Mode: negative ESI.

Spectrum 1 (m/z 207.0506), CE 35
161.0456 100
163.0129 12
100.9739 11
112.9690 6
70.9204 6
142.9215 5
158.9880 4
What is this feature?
Composition C7H11O7-; not identified further. Eluted at 1345 s.
Peak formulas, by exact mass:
161.0456 C6H9O5- (CH2O2 lost)

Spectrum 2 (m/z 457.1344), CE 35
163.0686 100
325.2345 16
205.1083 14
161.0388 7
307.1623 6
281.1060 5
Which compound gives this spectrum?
C14H26N4O11P- fits the precursor and fragments; [M-H]- of C14H27N4O11P. Structure not assigned. Eluted at 2151 s.
Peak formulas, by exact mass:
307.1623 C11H23N4O6-
281.1060 C13H18N2O3P-
205.1083 C9H17O5-

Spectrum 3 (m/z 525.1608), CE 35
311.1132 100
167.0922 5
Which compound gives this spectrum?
Composition C24H29O13-; not identified further. Eluted at 2274 s.
Peak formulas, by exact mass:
311.1132 C15H19O7-
167.0922 C6H15O5-

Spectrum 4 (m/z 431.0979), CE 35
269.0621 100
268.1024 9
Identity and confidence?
Composition C21H19O10-; not identified further. Eluted at 2836 s.

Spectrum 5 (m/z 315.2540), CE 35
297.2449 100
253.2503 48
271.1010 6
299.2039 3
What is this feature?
Ion C18H35O4-, likely [M-H]- of C18H36O4; structure open. Eluted at 5760 s.
Structure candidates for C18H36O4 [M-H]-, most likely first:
9,10-Dihydroxystearic acid, CCCCCCCCC(O)C(O)CCCCCCCC(=O)O 0.28
9,18-dihydroxyoctadecanoic acid, O=C(O)CCCCCCCC(O)CCCCCCCCCO 0.08
10,18-dihydroxyoctadecanoic acid, O=C(O)CCCCCCCCC(O)CCCCCCCCO 0.07
12,18-dihydroxyoctadecanoate, O=C(O)CCCCCCCCCCC(O)CCCCCCO 0.05
not listed 0.52
Peak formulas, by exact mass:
297.2449 C18H33O3- (H2O lost)

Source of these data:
Listed for the study as a whole: Petroselinum crispum, blank sample
MS platform: LTQ-FT (Thermo Fisher Scientific)
Sample metadata: organism: Petroselinum crispum; tissue: root; treatment: cultivation shelf grown, 15N labeled
Dataset: LC-MS analysis of parsley
